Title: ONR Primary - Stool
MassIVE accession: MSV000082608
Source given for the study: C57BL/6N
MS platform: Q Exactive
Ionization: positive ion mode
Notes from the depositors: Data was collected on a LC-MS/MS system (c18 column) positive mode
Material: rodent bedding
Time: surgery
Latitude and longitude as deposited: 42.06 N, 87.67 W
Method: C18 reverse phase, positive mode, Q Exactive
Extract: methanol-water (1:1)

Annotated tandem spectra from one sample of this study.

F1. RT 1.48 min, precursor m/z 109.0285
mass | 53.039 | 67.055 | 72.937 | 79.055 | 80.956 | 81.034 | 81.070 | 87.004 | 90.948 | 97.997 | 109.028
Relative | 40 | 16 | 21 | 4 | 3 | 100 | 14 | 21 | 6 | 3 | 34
The ion is C6H5O2+.
Chance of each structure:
5-Hydroxymethyl-2-furancarboxaldehyde, O=Cc1ccc(CO)o1 as [M+H-H2O]+, p=0.09
pyrylium-3-carbaldehyde, O=Cc1ccc[o+]c1 as [M]+, p=0.04
1,4-benzoquinone, O=C1C=CC(=O)C=C1 as [M+H]+, p=0.04
4-oxohexa-2,5-dienoic acid, C=CC(=O)C=CC(=O)O as [M+H-H2O]+, p=0.04
none of these, p=0.79
Peak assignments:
m/z 53.039 C4H5+
m/z 81.034 C5H5O+
m/z 109.028 C6H5O2+ (precursor)

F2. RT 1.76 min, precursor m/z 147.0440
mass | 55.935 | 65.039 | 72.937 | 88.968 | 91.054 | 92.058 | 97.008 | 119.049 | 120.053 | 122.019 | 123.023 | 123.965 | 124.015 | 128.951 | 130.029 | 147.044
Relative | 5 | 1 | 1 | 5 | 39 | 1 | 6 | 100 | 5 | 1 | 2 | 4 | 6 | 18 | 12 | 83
The ion is C9H7O2+.
Peak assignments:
m/z 91.054 C7H7+
m/z 119.049 C8H7O+
m/z 147.044 C9H7O2+ (precursor)

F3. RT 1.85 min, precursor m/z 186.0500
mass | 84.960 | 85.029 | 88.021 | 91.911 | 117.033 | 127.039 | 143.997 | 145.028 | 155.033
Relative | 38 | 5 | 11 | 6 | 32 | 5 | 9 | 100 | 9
No confident match or formula.

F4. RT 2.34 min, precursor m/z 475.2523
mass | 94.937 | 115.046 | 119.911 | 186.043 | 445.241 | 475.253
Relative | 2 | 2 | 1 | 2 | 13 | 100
Unknown.

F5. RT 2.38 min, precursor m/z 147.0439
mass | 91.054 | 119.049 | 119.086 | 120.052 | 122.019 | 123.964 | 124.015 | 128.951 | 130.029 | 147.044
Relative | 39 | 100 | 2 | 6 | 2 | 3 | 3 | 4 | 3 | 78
The ion is C9H7O2+.
Peak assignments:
m/z 91.054 C7H7+
m/z 119.049 C8H7O+
m/z 147.044 C9H7O2+ (precursor)

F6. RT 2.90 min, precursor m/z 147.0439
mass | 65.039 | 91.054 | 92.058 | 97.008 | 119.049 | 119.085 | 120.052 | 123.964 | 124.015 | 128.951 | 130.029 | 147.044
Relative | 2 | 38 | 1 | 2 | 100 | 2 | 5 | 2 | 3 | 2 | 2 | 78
The ion is C9H7O2+.
Peak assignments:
m/z 91.054 C7H7+
m/z 119.049 C8H7O+
m/z 147.044 C9H7O2+ (precursor)

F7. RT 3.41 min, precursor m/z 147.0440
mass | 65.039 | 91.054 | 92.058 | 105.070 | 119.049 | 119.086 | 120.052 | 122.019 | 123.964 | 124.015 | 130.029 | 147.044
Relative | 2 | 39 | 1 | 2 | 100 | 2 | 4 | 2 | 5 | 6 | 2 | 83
The ion is C9H7O2+. Possibly formed in the source.
Peak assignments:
m/z 91.054 C7H7+
m/z 119.049 C8H7O+
m/z 147.044 C9H7O2+ (precursor)

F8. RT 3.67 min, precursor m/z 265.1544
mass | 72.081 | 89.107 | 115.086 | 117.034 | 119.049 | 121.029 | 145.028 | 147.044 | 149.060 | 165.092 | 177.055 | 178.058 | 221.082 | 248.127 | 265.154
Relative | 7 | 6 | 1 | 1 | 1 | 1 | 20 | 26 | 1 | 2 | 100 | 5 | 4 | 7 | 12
Putatively Feruloylputrescine (C14H20N2O3, [M+H]+): C(=O)(C=Cc1ccc(O)c(OC)c1)NCCCCN.
Peak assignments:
m/z 72.081 C4H10N+
m/z 89.107 C4H13N2+
m/z 115.086 C5H11N2O+
m/z 117.034 C8H5O+
m/z 145.028 C9H5O2+
m/z 177.055 C10H9O3+ feruloyl acylium
m/z 248.127 C14H18NO3+
m/z 265.154 C14H21N2O3+ (precursor)

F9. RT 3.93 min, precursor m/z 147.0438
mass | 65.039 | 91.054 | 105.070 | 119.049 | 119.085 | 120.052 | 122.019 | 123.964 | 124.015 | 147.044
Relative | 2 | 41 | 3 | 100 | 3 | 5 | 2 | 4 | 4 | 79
The ion is C9H7O2+. Possibly formed in the source.
Peak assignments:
m/z 91.054 C7H7+
m/z 119.049 C8H7O+
m/z 147.044 C9H7O2+ (precursor)

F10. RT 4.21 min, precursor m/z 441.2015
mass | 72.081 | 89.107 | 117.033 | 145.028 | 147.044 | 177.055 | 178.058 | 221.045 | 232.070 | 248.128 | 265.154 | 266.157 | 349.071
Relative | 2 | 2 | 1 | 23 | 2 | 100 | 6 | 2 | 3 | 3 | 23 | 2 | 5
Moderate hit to Diferuloyl putrescine, COc1cc(C=CC(=O)NCCCCNC(=O)C=Cc2ccc(O)c(OC)c2)ccc1O; C24H28N2O6 as [M+H]+. The formula is firmer than the structure.
Peak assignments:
m/z 117.033 C8H5O+
m/z 145.028 C9H5O2+
m/z 177.055 C10H9O3+
m/z 248.128 C14H18NO3+
m/z 265.154 C14H21N2O3+

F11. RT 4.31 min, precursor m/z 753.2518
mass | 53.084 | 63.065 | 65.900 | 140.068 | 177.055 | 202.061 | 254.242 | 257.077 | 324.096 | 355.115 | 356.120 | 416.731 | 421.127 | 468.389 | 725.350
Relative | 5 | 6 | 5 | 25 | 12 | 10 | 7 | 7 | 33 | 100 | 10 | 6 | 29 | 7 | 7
Unknown.

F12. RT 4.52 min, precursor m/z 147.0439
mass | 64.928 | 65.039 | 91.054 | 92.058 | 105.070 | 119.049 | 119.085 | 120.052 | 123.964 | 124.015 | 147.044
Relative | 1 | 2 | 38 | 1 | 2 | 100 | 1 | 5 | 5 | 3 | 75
The ion is C9H7O2+.
Peak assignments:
m/z 91.054 C7H7+
m/z 119.049 C8H7O+
m/z 147.044 C9H7O2+ (precursor)

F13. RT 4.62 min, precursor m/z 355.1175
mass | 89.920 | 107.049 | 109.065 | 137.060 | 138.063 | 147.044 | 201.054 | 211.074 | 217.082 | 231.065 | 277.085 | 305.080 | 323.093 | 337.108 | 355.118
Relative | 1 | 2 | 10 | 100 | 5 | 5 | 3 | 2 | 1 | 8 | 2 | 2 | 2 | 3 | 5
The ion is C20H19O6+.
Peak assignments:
m/z 109.065 C7H9O+
m/z 137.060 C8H9O2+
m/z 147.044 C9H7O2+
m/z 231.065 C13H11O4+
m/z 355.118 C20H19O6+ (precursor)

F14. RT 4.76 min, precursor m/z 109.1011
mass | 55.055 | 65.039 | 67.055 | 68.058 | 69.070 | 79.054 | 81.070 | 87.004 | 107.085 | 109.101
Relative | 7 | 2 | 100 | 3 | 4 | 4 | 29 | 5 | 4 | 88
The ion is C8H13+.
Peak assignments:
m/z 55.055 C4H7+
m/z 67.055 C5H7+
m/z 79.054 C6H7+
m/z 81.070 C6H9+
m/z 109.101 C8H13+ (precursor)

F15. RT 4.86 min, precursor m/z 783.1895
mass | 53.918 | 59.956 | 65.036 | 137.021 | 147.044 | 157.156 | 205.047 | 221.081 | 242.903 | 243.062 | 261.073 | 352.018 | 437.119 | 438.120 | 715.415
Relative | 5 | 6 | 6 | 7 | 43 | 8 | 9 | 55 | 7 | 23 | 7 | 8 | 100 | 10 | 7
No annotation.

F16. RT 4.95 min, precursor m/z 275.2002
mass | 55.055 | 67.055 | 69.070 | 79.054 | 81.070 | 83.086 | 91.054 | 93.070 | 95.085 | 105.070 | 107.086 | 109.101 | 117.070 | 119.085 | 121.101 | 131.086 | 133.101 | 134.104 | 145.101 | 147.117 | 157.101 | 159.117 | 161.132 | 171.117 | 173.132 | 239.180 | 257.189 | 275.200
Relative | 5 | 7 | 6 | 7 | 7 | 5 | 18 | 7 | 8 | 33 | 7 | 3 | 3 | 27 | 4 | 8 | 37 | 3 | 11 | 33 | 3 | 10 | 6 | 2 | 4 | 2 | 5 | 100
The ion is C18H27O2+.
Peak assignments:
m/z 55.055 C4H7+
m/z 67.055 C5H7+
m/z 69.070 C5H9+
m/z 79.054 C6H7+
m/z 81.070 C6H9+
m/z 83.086 C6H11+
m/z 91.054 C7H7+
m/z 93.070 C7H9+
m/z 95.085 C7H11+
m/z 105.070 C8H9+
m/z 107.086 C8H11+
m/z 109.101 C8H13+
m/z 117.070 C9H9+
m/z 119.085 C9H11+
m/z 121.101 C9H13+
m/z 131.086 C10H11+
m/z 133.101 C10H13+
m/z 145.101 C11H13+
m/z 147.117 C11H15+
m/z 157.101 C12H13+
m/z 159.117 C12H15+
m/z 161.132 C12H17+
m/z 171.117 C13H15+
m/z 173.132 C13H17+
m/z 239.180 C18H23+
m/z 257.189 C18H25O+
m/z 275.200 C18H27O2+ (precursor)

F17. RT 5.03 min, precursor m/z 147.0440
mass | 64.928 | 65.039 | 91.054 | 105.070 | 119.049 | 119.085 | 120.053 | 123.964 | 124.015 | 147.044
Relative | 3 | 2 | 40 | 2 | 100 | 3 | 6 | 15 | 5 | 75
The ion is C9H7O2+.
Peak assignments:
m/z 91.054 C7H7+
m/z 119.049 C8H7O+
m/z 147.044 C9H7O2+ (precursor)

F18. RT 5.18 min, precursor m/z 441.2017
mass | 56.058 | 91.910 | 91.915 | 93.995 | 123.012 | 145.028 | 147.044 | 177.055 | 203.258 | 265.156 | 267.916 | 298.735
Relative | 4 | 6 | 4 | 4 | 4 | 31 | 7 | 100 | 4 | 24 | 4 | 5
[M+H]+ of C24H28N2O6: Diferuloyl putrescine, COc1cc(C=CC(=O)NCCCCNC(=O)C=Cc2ccc(O)c(OC)c2)ccc1O. Class: Cinnamic acids and derivatives.
Chance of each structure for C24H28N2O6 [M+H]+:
Diferuloyl putrescine, COc1cc(C=CC(=O)NCCCCNC(=O)C=Cc2ccc(O)c(OC)c2)ccc1O, p=0.91
none of these, p=0.09
Peak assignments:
m/z 145.028 C9H5O2+
m/z 147.044 C9H7O2+ coumaroyl acylium
m/z 177.055 C10H9O3+ feruloyl acylium

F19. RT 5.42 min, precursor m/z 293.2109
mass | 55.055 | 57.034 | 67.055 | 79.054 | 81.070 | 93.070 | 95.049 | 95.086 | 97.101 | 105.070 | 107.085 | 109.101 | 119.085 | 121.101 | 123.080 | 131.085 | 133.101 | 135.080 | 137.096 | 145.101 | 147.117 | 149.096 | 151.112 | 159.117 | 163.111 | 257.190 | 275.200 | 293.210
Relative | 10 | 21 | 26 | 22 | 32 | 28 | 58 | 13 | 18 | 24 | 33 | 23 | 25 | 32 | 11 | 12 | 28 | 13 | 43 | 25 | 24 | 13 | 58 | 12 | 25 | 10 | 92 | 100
The ion is C18H29O3+.
Peak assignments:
m/z 55.055 C4H7+
m/z 57.034 C3H5O+
m/z 67.055 C5H7+
m/z 79.054 C6H7+
m/z 81.070 C6H9+
m/z 93.070 C7H9+
m/z 95.049 C6H7O+
m/z 95.086 C7H11+
m/z 97.101 C7H13+
m/z 105.070 C8H9+
m/z 107.085 C8H11+
m/z 109.101 C8H13+
m/z 119.085 C9H11+
m/z 121.101 C9H13+
m/z 123.080 C8H11O+
m/z 131.085 C10H11+
m/z 133.101 C10H13+
m/z 135.080 C9H11O+
m/z 137.096 C9H13O+
m/z 145.101 C11H13+
m/z 147.117 C11H15+
m/z 149.096 C10H13O+
m/z 151.112 C10H15O+
m/z 159.117 C12H15+
m/z 163.111 C11H15O+
m/z 257.190 C18H25O+
m/z 275.200 C18H27O2+
m/z 293.210 C18H29O3+ (precursor)

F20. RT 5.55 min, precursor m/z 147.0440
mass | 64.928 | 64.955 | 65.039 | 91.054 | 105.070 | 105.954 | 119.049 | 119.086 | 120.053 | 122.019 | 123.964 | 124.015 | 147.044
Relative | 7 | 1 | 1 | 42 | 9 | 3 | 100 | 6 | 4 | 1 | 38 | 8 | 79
The ion is C9H7O2+.
Peak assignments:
m/z 91.054 C7H7+
m/z 119.049 C8H7O+
m/z 147.044 C9H7O2+ (precursor)
